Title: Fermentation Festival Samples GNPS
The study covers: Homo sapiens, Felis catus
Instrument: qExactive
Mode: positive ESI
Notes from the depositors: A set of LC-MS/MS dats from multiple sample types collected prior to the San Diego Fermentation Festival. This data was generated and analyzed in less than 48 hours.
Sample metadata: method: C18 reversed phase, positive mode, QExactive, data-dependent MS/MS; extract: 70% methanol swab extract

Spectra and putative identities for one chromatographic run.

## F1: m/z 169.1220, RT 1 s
105.070 48 C8H9+ (C2H8O2 lost)
107.086 999 C8H11+ (C2H6O2 lost)
109.065 50 C7H9O+ (C3H8O lost)
109.101 196 C8H13+ (C2H4O2 lost)
123.117 191 C9H15+ (CH2O2 lost)
133.101 66 C10H13+ (2 H2O lost)
141.054 32
151.112 405 C10H15O+ (H2O lost)
169.122 132 C10H17O2+ (precursor)
Which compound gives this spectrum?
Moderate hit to Geranic acid, CC(C)=CCCC(C)=CC(=O)O; C10H16O2 as [M+H]+. The formula is firmer than the structure.

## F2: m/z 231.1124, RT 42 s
116.966 149
130.065 154 C9H8N+ indolylmethyl (quinolinium)
139.039 47
143.073 38
144.081 63 C10H10N+ (C3H5NO2 lost)
146.060 103 C9H8NO+ (C4H7NO lost)
154.065 60 C11H8N+ (C2H7NO2 lost)
158.096 999 C11H12N+ (C2H3NO2 lost)
168.081 189 C12H10N+ (CH5NO2 lost)
185.027 88
188.070 378 C11H10NO2+ (C2H5N lost)
214.086 295 C13H12NO2+ (NH3 lost)
231.112 73 C13H15N2O2+ (precursor)
What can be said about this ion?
[M+H]+ of Tetrahydroharman-3-carboxylic acid (C13H14N2O2); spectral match. CC1NC(C(=O)O)Cc2c1[nH]c1ccccc21

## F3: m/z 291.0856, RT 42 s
123.044 491 C7H7O2+
139.039 999 C7H7O3+
147.044 222 C9H7O2+
151.039 33 C8H7O3+
161.059 37 C10H9O2+
165.054 140 C9H9O3+
179.070 31 C10H11O3+
207.065 134 C11H11O4+ (C4H4O2 lost)
Annotation?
Neutral formula C15H14O6 ([M+H]+); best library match epicatechin, SMILES Oc1cc(O)c2c(c1)OC(c1ccc(O)c(O)c1)C(O)C2. Could also be 3`,4,4`,5,7-Pentahydroxyflavan (Oc1cc(O)c2c(c1)OC(c1ccc(O)c(O)c1)CC2O).

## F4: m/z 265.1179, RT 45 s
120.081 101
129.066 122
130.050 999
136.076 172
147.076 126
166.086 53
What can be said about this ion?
Unassigned.

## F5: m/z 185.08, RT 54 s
107.086 61
109.065 32
110.036 53
111.081 42
114.957 32
116.966 62
121.101 39
125.060 323 C7H9O2+ (C2H4O2 lost)
139.039 30 C7H7O3+ (C2H6O lost)
139.075 72
142.017 51
149.096 36
153.054 999 C8H9O3+ (CH4O lost)
154.062 251 C8H10O3+•
160.027 37
167.070 35
167.106 81
170.057 78
185.081 432 C9H13O4+ (precursor)
Which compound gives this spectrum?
C9H12O4, [M+H]+: 3,4,5-Trimethoxyphenol or an isomer (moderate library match). COc1cc(O)cc(OC)c1OC

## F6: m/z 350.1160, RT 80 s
106.065 999 C7H8N+ from *C(N)c1ccccc1
114.001 126 C4H4NOS+
114.037 44 C5H8NS+
118.065 44 C8H8N+
160.042 236 C6H10NO2S+
164.053 98 C9H10NS+
165.066 31 C8H9N2O2+
174.055 232 C10H8NO2+
192.047 246 C10H10NOS+
Which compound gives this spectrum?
C16H19N3O4S, seen as [M+H]+. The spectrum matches Ampicillin, CC1(C)SC2C(NC(=O)C(N)c3ccccc3)C(=O)N2C1C(=O)O (MSI level 2). Stereochemistry is not determined.

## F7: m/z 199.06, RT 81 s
100.076 35
111.117 60
123.044 157 C7H7O2+ (C2H4O3 lost)
125.023 34 C6H5O3+ (C3H6O2 lost)
140.047 999 C7H8O3+•
155.070 231 C8H11O3+ (CO2 lost)
181.050 52 C9H9O4+ (H2O lost)
193.947 40
Annotation?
Neutral formula C9H10O5 ([M+H]+); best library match Syringic acid, SMILES COc1cc(C(=O)O)cc(OC)c1O.

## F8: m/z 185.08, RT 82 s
107.086 75
109.065 45
110.036 49
114.957 66
116.972 35
117.980 55
121.101 85
125.060 363 C7H9O2+ (C2H4O2 lost)
139.039 35 C7H7O3+ (C2H6O lost)
139.112 55
149.096 54
153.054 999 C8H9O3+ (CH4O lost)
154.062 232 C8H10O3+•
167.107 65
170.057 62
185.081 422 C9H13O4+ (precursor)
What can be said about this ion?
Level 3: C9H12O4 | [M+H]+ | 3,4,5-Trimethoxyphenol or isomer | c1(OC)cc(O)cc(OC)c1OC

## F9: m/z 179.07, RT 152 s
105.070 125 C8H9+ (C2H2O3 lost)
119.049 268 C8H7O+ (C2H4O2 lost)
119.086 40
123.044 30 C7H7O2+ from *c1ccc(O)c(OC)c1
133.065 191 C9H9O+ (CH2O2 lost)
133.101 67
137.059 33
146.036 40
147.044 999 C9H7O2+ coumaroyl acylium
161.059 599 C10H9O2+ (H2O lost)
161.095 43
179.070 734 C10H11O3+ (precursor)
Annotation?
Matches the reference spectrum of Coniferyl aldehyde. Formula C10H10O3, ion [M+H]+, structure COc1cc(C=CC=O)ccc1O.

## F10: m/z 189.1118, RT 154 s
107.086 228 C8H11+ (CH6O4 lost)
114.971 30
125.096 999 C8H13O+ (CH2O2 + H2O lost)
135.080 83 C9H11O+ (3 H2O lost)
137.987 37
143.107 46 C8H15O2+ (CH2O2 lost)
153.091 62 C9H13O2+ (2 H2O lost)
165.982 102
171.102 112 C9H15O3+ (H2O lost)
189.112 381 C9H17O4+ (precursor)
Best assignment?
Level 3: C9H16O4 | [M+H]+ | Azelaic acid or isomer | O=C(O)CCCCCCCC(=O)O In shorthand, FA 9:1;O2.

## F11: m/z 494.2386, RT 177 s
107.049 999 C7H7O+
129.102 31
133.065 816 C9H9O+
149.060 63 C9H9O2+
177.091 121 C11H13O2+
191.106 155 C12H15O2+
279.138 67
297.148 95 C19H21O3+
Identity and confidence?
1,7-bis(4-hydroxyphenyl)-5-[(2R,3R,4S,5S,6R)-3,4,5-trihydroxy-6-(hydroxymethyl)oxan-2-yl]oxyheptan-3-one, C25H32O9, [M+NH4]+, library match (level 2). SMILES O=C(CCc1ccc(O)cc1)CC(CCc1ccc(O)cc1)OC1OC(CO)C(O)C(O)C1O A positional isomer or stereoisomer could give the same spectrum.

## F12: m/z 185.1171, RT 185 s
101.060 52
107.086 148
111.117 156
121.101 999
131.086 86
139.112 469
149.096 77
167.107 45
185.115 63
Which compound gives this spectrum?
Unassigned.

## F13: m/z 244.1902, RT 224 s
107.086 73 C8H11+
109.101 31
121.101 49 C9H13+
163.148 197 C12H19+ (CH7NO3 lost)
173.132 63 C13H17+ (H9NO3 lost)
180.174 420 C12H22N+ (CH2O2 + H2O lost)
181.158 99 C12H21O+ (CH5NO2 lost)
198.185 75 C12H24NO+ (CH2O2 lost)
208.169 64
226.180 999 C13H24NO2+ (H2O lost)
227.163 31
Best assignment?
Putatively N-Undecanoylglycine (C13H25NO3, [M+H]+): C(=O)(CCCCCCCCCC)NCC(=O)O Branching and double-bond position are not determined by this spectrum.

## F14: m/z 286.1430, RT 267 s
112.076 51 C6H10NO+ from *C(=O)N1CCCCC1
115.054 35 C9H7+
135.044 133 C8H7O2+
201.054 999 C12H9O3+ from *C(=O)C=CC=Cc1ccc2c(c1)OCO2
286.143 601 C17H20NO3+ (precursor)
Annotation?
[M+H]+, C17H19NO3, O=C(C=CC=Cc1ccc2c(c1)OCO2)N1CCCCC1, Piperine [level 2] Regioisomers cannot be ruled out by MS2.

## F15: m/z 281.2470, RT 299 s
105.070 329 C8H9+
107.086 476 C8H11+
109.101 999 C8H13+
111.117 614 C8H15+
119.086 571 C9H11+
121.101 396 C9H13+
123.081 276
123.117 529 C9H15+
133.101 683 C10H13+
135.117 418 C10H15+
137.096 291 C9H13O+
137.132 235 C10H17+
147.117 692 C11H15+
149.133 300 C11H17+
151.112 351 C10H15O+
161.132 484
163.147 270 C12H19+
165.127 279 C11H17O+
175.148 370
221.225 247 C16H29+ (C2H4O2 lost)
245.226 677 C18H29+ (2 H2O lost)
263.236 317 C18H31O+ (H2O lost)
Annotation?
C18H32O2, [M+H]+: FA 18:2 or an isomer (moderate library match).

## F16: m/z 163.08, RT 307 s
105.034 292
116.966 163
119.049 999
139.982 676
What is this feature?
Unknown.

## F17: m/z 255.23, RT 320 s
101.060 70
107.086 593 C8H11+
109.101 521 C8H13+
111.081 363 C7H11O+
111.117 296 C8H15+
115.075 110
121.101 900 C9H13+
123.117 298 C9H15+
125.096 431 C8H13O+
125.132 82 C9H17+
135.117 999 C10H15+
137.132 180 C10H17+
139.112 389 C9H15O+
149.132 897
151.148 59 C11H19+
153.127 310 C10H17O+
163.148 598
167.143 182 C11H19O+ (C5H12O lost)
177.164 212 C13H21+ (C3H10O2 lost)
181.158 155
219.210 764
237.221 203
Annotation?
Tentative: FA 16:1 (C16H30O2, [M+H]+). Double-bond position and branching are not determined.

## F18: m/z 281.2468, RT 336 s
105.070 263 C8H9+
107.086 344 C8H11+
109.101 592 C8H13+
111.117 506 C8H15+
119.086 371 C9H11+
121.101 449 C9H13+
123.117 342 C9H15+
133.101 655 C10H13+
135.117 399 C10H15+
137.096 205 C9H13O+
137.132 185 C10H17+
147.117 564 C11H15+
149.132 346 C11H17+
151.111 226 C10H15O+
161.132 463
163.148 286 C12H19+
165.127 238 C11H17O+
175.148 400
189.163 221
221.226 210 C16H29+ (C2H4O2 lost)
245.226 999 C18H29+ (2 H2O lost)
263.236 413 C18H31O+ (H2O lost)
Annotation?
C18H32O2, [M+H]+: FA 18:2 or an isomer (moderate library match).

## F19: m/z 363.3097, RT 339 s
107.071 113
111.117 71
133.086 999
149.023 48
151.096 167 C6H15O4+
177.112 122
195.122 387 C8H19O5+
Identity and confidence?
Putatively 3,6,9,12-Tetraoxatetracosan-1-ol (C20H42O5, [M+H]+): C(O)COCCOCCOCCOCCCCCCCCCCCC Chain, branch and double-bond positions are not determined.

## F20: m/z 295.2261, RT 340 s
105.070 291 C8H9+
107.086 577 C8H11+
109.065 235
109.101 248 C8H13+
119.086 213 C9H11+
121.101 282 C9H13+
123.080 151
125.096 187
133.101 368 C10H13+
135.117 259 C10H15+
137.059 168
147.117 274 C11H15+
149.132 248 C11H17+
151.111 804 C10H15O+
161.132 459 C12H17+
163.148 156 C12H19+
171.116 221
179.143 200 C12H19O+
231.211 192 C17H27+ (CH2O2 + H2O lost)
249.221 187 C17H29O+ (CH2O2 lost)
259.205 176 C18H27O+ (2 H2O lost)
277.216 999 C18H29O2+ (H2O lost)
Best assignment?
Level 3: C18H30O3 | [M+H]+ | FA 18:3;O or isomer. The places of the oxygens and of any double bond are not determined.

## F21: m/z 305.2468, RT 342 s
105.070 275 C8H9+
107.086 843 C8H11+
109.101 272 C8H13+
119.086 267 C9H11+
121.101 999 C9H13+
133.101 223 C10H13+
135.117 407 C10H15+
147.116 222 C11H15+
149.096 100 C10H13O+
149.132 236 C11H17+
157.101 104
161.132 217 C12H17+
163.148 327 C12H19+
171.116 125
175.148 155 C13H19+
177.163 275 C13H21+
185.132 106
191.179 101 C14H23+
221.153 210 C14H21O2+ (C6H12 lost)
235.168 204 C15H23O2+ (C5H10 lost)
241.111 99
305.247 761 C20H33O2+ (precursor)
Which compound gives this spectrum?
[M+H]+ of C20H32O2. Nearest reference: FA 20:4; the fit is partial.

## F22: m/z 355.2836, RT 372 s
105.070 143 C8H9+
107.086 186 C8H11+
109.101 668 C8H13+
119.086 175 C9H11+
121.101 407 C9H13+
123.117 366 C9H15+
133.101 311 C10H13+
135.117 365 C10H15+
137.132 169 C10H17+
147.117 228 C11H15+
149.132 236 C11H17+
151.148 165 C11H19+
161.132 300 C12H17+
163.148 269 C12H19+
175.148 237 C13H19+
177.163 47 C13H21+
179.178 47 C13H23+
189.164 182 C14H21+
245.226 592 C18H29+
263.236 593 C18H31O+ (C3H8O3 lost)
337.273 303 C21H37O3+ (H2O lost)
355.281 999 C21H39O4+ (precursor)
Which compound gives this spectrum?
[M+H]+ of C21H38O4. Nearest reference: MG 18:2; the fit is partial.

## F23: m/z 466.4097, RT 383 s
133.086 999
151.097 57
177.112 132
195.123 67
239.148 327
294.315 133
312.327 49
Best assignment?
No confident match or formula.

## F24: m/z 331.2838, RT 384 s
103.076 61
109.101 999 C8H13+
111.117 96 C8H15+
123.117 385 C9H15+
125.132 51 C9H17+
137.132 133 C10H17+
151.148 59 C11H19+
165.164 60 C12H21+
221.226 61 C16H29+
239.237 138 C16H31O+ (C3H8O3 lost)
257.247 199 C16H33O2+ (C3H6O2 lost)
313.273 910 C19H37O3+ (H2O lost)
What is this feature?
Tentative: MG 16:0 (C19H38O4, [M+H]+). The spectrum gives chain length, not branching or attachment site.

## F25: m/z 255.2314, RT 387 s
101.060 73
107.086 583 C8H11+
109.101 491 C8H13+
111.081 335 C7H11O+
111.117 324 C8H15+
115.076 129 C6H11O2+
121.101 849 C9H13+
123.117 311 C9H15+
125.096 429 C8H13O+
125.133 79 C9H17+
129.091 72 C7H13O2+
135.117 999 C10H15+
137.132 171 C10H17+
139.112 395 C9H15O+
149.132 863
153.127 340 C10H17O+
163.148 594
167.143 216 C11H19O+ (C5H12O lost)
177.163 244 C13H21+ (C3H10O2 lost)
181.158 144 C12H21O+ (C4H10O lost)
219.210 723
237.221 206
Annotation?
Tentative: FA 16:1 (C16H30O2, [M+H]+).
